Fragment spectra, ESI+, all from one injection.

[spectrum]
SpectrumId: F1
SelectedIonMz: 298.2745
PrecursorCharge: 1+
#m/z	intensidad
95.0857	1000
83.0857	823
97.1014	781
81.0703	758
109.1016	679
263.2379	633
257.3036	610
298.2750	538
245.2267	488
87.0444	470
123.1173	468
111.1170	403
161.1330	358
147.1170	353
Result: Peaks explained: 97.1014 C7H13+, 95.0857 C7H11+, 83.0857 C6H11+, 81.0703 C6H9+. Composition C18H36NO2+; not identified further. Likely class: Fatty Acyls. tR 562 s.

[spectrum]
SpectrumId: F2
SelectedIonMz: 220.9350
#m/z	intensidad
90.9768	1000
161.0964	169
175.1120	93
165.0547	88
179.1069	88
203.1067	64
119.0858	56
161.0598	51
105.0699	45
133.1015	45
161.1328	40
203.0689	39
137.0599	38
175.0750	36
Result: Unknown. tR 37 s.

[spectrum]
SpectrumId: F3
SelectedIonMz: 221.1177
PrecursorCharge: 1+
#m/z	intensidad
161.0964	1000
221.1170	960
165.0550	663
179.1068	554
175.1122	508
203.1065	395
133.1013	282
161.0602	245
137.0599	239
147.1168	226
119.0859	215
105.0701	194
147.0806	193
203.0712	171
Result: Fragments: 203.1065 C13H15O2+, 179.1068 C11H15O2+, 175.1122 C12H15O+, 165.0550 C9H9O3+, 161.0964 C11H13O+, 133.1013 C10H13+. Composition C13H17O3+; not identified further. tR 51 s.

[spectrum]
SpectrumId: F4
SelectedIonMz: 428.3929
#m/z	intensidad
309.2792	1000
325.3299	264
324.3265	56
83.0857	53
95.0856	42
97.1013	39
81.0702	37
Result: Not annotated. tR 530 s.

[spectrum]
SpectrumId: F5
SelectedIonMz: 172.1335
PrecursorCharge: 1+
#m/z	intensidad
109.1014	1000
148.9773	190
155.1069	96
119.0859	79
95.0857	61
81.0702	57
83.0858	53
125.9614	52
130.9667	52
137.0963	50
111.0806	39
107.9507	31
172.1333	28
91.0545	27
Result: Composition C9H18NO2+; not identified further. tR 240 s.

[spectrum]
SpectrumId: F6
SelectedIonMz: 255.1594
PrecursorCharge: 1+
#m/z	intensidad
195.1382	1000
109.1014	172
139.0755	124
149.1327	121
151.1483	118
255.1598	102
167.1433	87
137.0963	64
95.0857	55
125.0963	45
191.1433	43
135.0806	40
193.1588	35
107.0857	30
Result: Peaks explained: 195.1382 C12H19O2+, 149.1327 C11H17+, 139.0755 C8H11O2+, 109.1014 C8H13+. Composition C14H23O4+; not identified further. tR 505 s.

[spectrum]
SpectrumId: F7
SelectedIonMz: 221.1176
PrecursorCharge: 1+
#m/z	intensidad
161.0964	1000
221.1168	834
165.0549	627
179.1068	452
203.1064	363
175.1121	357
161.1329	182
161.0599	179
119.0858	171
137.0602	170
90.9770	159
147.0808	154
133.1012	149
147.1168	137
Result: Composition C13H17O3+; not identified further. tR 83 s.

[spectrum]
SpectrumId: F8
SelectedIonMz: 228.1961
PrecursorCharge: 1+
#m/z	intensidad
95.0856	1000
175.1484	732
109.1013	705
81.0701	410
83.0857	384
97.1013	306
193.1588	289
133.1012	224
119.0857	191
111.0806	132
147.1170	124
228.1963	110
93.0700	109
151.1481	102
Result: Assigned ions: 175.1484 C13H19+, 109.1013 C8H13+, 97.1013 C7H13+, 95.0856 C7H11+, 83.0857 C6H11+, 81.0701 C6H9+. Composition C13H26NO2+; not identified further. Likely class: Fatty Acyls. tR 495 s.

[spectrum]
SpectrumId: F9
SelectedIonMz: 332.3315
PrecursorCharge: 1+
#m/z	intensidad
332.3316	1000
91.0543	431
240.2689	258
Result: [M]+ of C23H42N: Benzyl-dimethyl-tetradecylammonium, CCCCCCCCCCCCCC[N+](C)(C)Cc1ccccc1, or an isomer much like it. Likely class: Benzene and substituted derivatives. tR 538 s.
Possible structures for C23H42N [M]+ (probability): Benzyl-dimethyl-tetradecylammonium, CCCCCCCCCCCCCC[N+](C)(C)Cc1ccccc1 0.99; something else 0.01

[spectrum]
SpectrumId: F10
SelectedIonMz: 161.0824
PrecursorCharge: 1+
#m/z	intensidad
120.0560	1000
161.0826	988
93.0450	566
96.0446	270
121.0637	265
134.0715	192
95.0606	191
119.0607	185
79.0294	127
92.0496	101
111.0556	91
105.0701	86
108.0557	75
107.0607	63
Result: Fragments: 134.0715 C7H8N3+, 120.0560 C6H6N3+, 95.0606 C5H7N2+, 93.0450 C5H5N2+. Composition C8H9N4+; not identified further. tR 3 s.

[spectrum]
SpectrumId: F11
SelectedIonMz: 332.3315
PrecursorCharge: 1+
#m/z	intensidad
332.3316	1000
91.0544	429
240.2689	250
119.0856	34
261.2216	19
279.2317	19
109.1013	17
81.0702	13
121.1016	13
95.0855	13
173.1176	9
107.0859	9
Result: Fragment formulas: 240.2689 C16H34N+, 91.0544 C7H7+. [M]+ of C23H42N: Benzyl-dimethyl-tetradecylammonium, CCCCCCCCCCCCCC[N+](C)(C)Cc1ccccc1, or an isomer much like it. Likely class: Benzene and substituted derivatives. tR 483 s.
Possible structures for C23H42N [M]+ (probability): Benzyl-dimethyl-tetradecylammonium, CCCCCCCCCCCCCC[N+](C)(C)Cc1ccccc1 0.96; something else 0.04

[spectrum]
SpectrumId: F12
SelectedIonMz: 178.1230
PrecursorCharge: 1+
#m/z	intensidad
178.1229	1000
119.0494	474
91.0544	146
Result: Fragments: 119.0494 C8H7O+, 91.0544 C7H7+. Composition C11H16NO+; not identified further. tR 39 s.
Possible structures for C11H16NO [M]+ (probability): trimethyl(phenacyl)azanium, C[N+](C)(C)CC(=O)c1ccccc1 0.19; [(E)-2-(4-hydroxyphenyl)ethenyl]-trimethylazanium, C[N+](C)(C)C=Cc1ccc(O)cc1 0.06; trimethyl-(4-methylbenzoyl)azanium, Cc1ccc(C(=O)[N+](C)(C)C)cc1 0.06; (2-formylphenyl)methyl-trimethylazanium, C[N+](C)(C)Cc1ccccc1C=O 0.04; something else 0.65

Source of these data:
Mass spectrometer: Q Exactive
Study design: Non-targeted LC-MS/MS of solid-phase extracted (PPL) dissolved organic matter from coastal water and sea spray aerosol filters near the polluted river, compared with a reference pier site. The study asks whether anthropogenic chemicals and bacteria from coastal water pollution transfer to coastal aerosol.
Run type: blank
Data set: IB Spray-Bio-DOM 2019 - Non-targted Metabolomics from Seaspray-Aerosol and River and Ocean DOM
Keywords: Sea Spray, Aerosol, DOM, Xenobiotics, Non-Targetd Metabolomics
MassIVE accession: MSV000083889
